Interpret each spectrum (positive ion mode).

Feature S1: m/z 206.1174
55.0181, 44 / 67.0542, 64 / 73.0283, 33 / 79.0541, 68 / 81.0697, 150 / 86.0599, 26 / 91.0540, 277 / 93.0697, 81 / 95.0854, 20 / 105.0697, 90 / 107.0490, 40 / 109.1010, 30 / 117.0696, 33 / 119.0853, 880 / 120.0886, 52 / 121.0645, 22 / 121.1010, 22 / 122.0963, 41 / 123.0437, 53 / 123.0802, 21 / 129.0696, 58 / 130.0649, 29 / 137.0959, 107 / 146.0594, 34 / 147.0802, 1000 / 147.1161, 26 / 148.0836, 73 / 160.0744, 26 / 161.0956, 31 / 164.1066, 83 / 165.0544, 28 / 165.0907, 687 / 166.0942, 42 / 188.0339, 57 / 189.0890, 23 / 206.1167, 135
Fragment formulas: 165.0907 C10H13O2+, 147.0802 C10H11O+, 137.0959 C9H13O+, 119.0853 C9H11+, 91.0540 C7H7+, 81.0697 C6H9+. The ion is C12H16NO2+. Estimated probability 0.93. tR 3.3 min.

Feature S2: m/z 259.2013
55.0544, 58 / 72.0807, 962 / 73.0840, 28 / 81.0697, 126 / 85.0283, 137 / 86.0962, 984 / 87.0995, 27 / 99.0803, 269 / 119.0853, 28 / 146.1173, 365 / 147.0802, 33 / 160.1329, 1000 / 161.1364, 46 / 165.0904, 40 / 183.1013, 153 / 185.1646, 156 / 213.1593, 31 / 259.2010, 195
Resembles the [M+H]+ spectrum of H-Leu-Ile-OH (CCC(C)C(NC(=O)C(N)CC(C)C)C(=O)O, m/z 245.1860); the precursor differs by +CH2. Ion C13H27N2O3+, neutral C13H26N2O3. The link is tentative. tR 3.4 min.

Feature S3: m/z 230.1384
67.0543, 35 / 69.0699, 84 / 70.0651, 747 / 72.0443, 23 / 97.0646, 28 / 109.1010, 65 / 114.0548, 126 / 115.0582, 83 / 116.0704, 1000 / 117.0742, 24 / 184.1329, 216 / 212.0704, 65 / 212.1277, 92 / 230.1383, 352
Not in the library, but it fragments like 3-hydroxynonanoyl proline (CCCCCCC(O)CC(=O)N1CCCC1C(=O)O) offset by -42.0470 = -C3H6. So [M+H]+ of C11H19NO4. Probably C3H6 fewer (shorter chain); the site is not known. The formula is firmer than the structure. tR 3.4 min.

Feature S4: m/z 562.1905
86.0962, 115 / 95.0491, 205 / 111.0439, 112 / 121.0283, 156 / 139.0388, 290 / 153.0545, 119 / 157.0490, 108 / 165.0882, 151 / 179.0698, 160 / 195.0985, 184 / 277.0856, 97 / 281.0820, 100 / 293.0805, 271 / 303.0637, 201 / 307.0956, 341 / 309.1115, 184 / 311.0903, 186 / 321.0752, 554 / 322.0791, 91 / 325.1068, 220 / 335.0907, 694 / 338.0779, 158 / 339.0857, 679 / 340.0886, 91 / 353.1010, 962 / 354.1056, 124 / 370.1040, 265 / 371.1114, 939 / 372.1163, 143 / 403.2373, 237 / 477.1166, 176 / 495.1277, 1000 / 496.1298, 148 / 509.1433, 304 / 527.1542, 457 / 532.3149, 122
The ion is C27H32NO12+. Estimated probability 0.98. tR 3.4 min.

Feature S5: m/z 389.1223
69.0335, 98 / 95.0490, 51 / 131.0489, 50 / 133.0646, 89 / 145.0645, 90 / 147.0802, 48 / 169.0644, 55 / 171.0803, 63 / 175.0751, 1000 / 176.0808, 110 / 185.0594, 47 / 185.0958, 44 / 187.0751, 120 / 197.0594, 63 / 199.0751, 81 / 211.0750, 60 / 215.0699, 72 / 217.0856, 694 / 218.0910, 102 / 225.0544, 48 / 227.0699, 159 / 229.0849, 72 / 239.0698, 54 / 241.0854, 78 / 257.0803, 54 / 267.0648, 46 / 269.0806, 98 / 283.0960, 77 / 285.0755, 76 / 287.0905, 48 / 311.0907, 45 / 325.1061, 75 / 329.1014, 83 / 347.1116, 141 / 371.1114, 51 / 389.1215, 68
Ion C20H21O8+, likely [M+H]+ of C20H20O8; structure open. Estimated probability 0.82. tR 3.4 min.
Structure candidates for C20H20O8 [M+H]+, most likely first: Epoxyquinol B, CC1OC2C3=C(C(=O)C4OC4C3O)C1C1C(C)OC=C3C(O)C4OC4C(=O)C321: 0.14; not listed: 0.86

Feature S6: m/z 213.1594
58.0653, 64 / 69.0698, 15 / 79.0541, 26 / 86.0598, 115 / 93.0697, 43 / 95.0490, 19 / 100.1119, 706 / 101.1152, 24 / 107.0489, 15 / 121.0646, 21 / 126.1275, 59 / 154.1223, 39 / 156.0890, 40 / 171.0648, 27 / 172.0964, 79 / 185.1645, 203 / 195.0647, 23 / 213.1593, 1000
Ion C11H21N2O2+, likely [M+H]+ of C11H20N2O2; structure open. Likely class: Carboxylic acids and derivatives. Estimated probability 0.97. tR 3.2 min.

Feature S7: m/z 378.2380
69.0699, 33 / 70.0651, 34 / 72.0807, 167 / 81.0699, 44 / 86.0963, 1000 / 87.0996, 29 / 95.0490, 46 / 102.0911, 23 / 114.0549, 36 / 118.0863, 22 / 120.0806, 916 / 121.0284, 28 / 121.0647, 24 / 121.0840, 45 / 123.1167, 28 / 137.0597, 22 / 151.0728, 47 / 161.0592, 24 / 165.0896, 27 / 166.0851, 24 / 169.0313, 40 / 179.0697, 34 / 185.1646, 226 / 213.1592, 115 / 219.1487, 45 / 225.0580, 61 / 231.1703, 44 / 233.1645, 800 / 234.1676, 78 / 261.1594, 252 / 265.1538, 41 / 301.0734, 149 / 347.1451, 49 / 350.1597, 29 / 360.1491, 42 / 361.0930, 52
Main product ions: 120.0806 C8H10N+, 86.0963 C5H12N+. Ion C20H32N3O4+, likely [M+H]+ of C20H31N3O4; structure open. Estimated probability 0.97. tR 3.4 min.
Structure candidates for C20H31N3O4 [M+H]+, most likely first: Ile-Phe-Val, CCC(C)C(N)C(=O)NC(Cc1ccccc1)C(=O)NC(C(=O)O)C(C)C: 0.23; Leu-Phe-Val, CC(C)CC(N)C(=O)NC(Cc1ccccc1)C(=O)NC(C(=O)O)C(C)C: 0.05; Leu-Val-Phe, CC(C)CC(N)C(=O)NC(C(=O)NC(Cc1ccccc1)C(=O)O)C(C)C: 0.04; not listed: 0.68

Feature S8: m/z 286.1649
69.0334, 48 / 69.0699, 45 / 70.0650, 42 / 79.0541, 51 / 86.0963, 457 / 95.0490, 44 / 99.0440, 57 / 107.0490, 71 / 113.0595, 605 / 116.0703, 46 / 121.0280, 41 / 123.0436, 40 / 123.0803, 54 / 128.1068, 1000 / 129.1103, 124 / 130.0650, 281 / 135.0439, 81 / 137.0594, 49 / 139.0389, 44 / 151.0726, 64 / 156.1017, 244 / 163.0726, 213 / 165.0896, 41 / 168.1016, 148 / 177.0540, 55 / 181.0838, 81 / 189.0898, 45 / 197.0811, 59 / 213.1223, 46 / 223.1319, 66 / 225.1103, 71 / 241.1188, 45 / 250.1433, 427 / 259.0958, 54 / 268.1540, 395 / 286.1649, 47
Ion C14H24NO5+, likely [M+H]+ of C14H23NO5; structure open. Estimated probability 0.78. tR 3.3 min.

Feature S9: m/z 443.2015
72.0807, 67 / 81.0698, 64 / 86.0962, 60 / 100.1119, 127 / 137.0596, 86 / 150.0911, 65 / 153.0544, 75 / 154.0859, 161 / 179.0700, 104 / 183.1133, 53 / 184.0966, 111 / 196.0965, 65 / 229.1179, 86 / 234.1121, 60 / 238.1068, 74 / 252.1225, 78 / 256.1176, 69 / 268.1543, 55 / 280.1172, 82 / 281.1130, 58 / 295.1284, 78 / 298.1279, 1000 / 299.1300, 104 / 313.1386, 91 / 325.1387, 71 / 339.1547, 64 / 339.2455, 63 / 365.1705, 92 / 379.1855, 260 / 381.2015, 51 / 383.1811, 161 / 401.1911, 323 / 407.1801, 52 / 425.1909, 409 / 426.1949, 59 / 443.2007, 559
Ion C20H31N2O9+, likely [M+H]+ of C20H30N2O9; structure open. Likely class: Carboxylic acids and derivatives. Estimated probability 0.81. tR 3.3 min.

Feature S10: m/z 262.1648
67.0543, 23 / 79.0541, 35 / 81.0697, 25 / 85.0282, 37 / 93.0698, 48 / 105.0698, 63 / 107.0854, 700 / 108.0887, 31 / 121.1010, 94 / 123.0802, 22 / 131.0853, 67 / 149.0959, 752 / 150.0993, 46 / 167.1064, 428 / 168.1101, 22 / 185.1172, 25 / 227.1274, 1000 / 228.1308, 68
Ion C12H24NO5+, likely [M+NH4]+ of C12H20O5; structure open. Estimated probability 0.99. tR 3.2 min.

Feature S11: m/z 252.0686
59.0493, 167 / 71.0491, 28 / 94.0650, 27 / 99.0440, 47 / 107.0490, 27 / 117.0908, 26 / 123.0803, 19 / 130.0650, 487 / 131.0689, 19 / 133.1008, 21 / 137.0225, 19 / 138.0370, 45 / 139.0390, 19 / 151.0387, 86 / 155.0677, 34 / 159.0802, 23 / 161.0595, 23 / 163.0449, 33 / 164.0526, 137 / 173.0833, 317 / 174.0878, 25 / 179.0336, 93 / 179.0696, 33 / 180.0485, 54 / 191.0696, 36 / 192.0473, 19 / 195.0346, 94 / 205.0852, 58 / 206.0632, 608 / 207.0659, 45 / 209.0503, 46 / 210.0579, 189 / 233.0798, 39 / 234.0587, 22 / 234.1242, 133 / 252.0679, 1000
Peaks explained: 210.0579 C10H12NO2S+, 206.0632 C11H12NOS+, 164.0526 C9H10NS+, 151.0387 C8H7O3+, 130.0650 C9H8N+, 59.0493 C3H7O+. The ion is C12H14NO3S+. Estimated probability 0.96. tR 3.2 min.

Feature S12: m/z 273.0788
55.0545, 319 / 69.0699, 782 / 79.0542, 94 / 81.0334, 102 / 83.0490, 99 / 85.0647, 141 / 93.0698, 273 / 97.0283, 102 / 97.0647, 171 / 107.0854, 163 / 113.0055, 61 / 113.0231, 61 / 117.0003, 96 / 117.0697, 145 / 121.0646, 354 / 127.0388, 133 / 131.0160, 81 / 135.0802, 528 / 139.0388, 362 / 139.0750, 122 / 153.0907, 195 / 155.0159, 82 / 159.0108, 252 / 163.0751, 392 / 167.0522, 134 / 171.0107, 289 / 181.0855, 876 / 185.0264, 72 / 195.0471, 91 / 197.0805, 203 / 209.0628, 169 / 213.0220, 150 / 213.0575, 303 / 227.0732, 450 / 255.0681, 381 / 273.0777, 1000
The ion is C12H17O5S+. Estimated probability 0.98. tR 3.2 min.

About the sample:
Organism or sample type: Alternaria
MS platform: Q Exactive
Preparation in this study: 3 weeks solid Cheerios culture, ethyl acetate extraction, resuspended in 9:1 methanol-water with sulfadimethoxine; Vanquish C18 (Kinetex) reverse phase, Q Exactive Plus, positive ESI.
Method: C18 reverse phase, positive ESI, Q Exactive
Material: fungal culture extract
Extract: ethyl acetate
Time: 3 weeks
Dataset: Chemical and Genetic Fungal Diversity
